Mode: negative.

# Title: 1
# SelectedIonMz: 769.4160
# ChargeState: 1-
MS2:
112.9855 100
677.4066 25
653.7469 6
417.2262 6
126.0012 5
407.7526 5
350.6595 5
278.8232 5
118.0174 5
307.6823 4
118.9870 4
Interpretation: Ion formula C41H60F3O10-; adduct and structure open. Another ion of the same compound would help confirm this. Retention time: 5.1 min. Collision energy 30.
Assigned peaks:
  112.9855 C2F3O2-

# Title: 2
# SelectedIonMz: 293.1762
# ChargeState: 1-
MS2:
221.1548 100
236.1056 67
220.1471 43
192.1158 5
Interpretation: Precursor ion composition C17H25O4-; no structure assigned. Retention time: 5.1 min. Collision energy 30.
Assigned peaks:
  220.1471 C14H20O2-•
  221.1548 C14H21O2- loss of C3H4O2
  236.1056 C13H16O4-•

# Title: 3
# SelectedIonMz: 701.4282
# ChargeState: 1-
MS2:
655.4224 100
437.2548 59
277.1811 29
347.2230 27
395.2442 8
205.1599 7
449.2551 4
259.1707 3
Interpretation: Ion formula C40H61O10-; adduct and structure open. Retention time: 5.1 min. Collision energy 30.
Assigned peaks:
  205.1599 C14H21O-
  277.1811 C17H25O3-
  347.2230 C21H31O4-
  395.2442 C22H35O6-
  437.2548 C24H37O7-
  655.4224 C39H59O8- loss of CH2O2

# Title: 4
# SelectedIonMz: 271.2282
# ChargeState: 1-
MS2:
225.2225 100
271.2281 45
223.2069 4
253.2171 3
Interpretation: Ion formula C16H31O3-; adduct and structure open. Class: Fatty Acyls. Retention time: 5.1 min. Collision energy 30.
Assigned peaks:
  225.2225 C15H29O- loss of CH2O2
  271.2281 C16H31O3- precursor

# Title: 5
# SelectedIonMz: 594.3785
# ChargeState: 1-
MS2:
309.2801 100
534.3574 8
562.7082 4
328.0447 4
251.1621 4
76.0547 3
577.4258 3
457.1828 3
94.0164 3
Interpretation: Level 3: LPC 20:1 | C28H56NO7P | [M+HCOO]-. Retention time: 5.1 min. Collision energy 30.
Assigned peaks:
  309.2801 C20H37O2-
  534.3574 C27H53NO7P- loss of C2H4O2

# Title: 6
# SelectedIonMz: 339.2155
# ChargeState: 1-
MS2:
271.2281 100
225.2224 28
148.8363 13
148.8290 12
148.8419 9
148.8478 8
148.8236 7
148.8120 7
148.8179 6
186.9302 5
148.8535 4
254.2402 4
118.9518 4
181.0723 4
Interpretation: Ion formula C17H32NaO5-; adduct and structure open. Class: Fatty Acyls. Another ion of the same compound would help confirm this. Retention time: 5.1 min. Collision energy 30.
Assigned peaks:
  225.2224 C15H29O-
  271.2281 C16H31O3- loss of CHNaO2

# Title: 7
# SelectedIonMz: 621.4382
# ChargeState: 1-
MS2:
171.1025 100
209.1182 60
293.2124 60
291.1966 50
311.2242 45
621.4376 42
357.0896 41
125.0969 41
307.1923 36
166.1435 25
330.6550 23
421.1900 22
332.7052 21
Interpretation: Ion formula probably C36H61O8-. Retention time: 5.2 min. Collision energy 30.
Assigned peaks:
  125.0969 C8H13O-
  171.1025 C9H15O3-
  209.1182 C12H17O3-
  291.1966 C18H27O3-
  293.2124 C18H29O3-
  307.1923 C18H27O4-
  311.2242 C18H31O4-
  621.4376 C36H61O8- precursor

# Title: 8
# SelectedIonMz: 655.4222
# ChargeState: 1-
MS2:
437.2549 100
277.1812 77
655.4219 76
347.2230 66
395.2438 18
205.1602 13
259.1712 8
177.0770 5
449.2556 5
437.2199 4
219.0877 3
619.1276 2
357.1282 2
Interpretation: Ion C39H59O8-, likely [M-H]- of C39H60O8; structure open. Retention time: 5.2 min. Collision energy 30.
Candidates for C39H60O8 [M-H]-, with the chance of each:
  CC(C)(C)c1cc(CCC(=O)OCC(CO)(CO)COC(=O)CCc2cc(C(C)(C)C)c(O)c(C(C)(C)C)c2)cc(C(C)(C)C)c1O, p=55%
  none of these, p=45%
Assigned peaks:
  177.0770 C7H13O5-
  205.1602 C14H21O-
  259.1712 C17H23O2-
  277.1812 C17H25O3-
  347.2230 C21H31O4-
  395.2438 C22H35O6-
  437.2549 C24H37O7-
  449.2556 C25H37O7-
  655.4219 C39H59O8- precursor

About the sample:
Organism: Helicoverpa armigera
Mass spectrometer: Thermo Fusion Tribrid Orbitrap
Study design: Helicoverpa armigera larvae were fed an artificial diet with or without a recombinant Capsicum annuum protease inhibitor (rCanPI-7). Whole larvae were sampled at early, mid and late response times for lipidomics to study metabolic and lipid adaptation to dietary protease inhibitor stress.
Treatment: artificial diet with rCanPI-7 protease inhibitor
Method: negative mode
Material: whole larvae
Time: mid response (12-24 h)
Medium: artificial diet
Study: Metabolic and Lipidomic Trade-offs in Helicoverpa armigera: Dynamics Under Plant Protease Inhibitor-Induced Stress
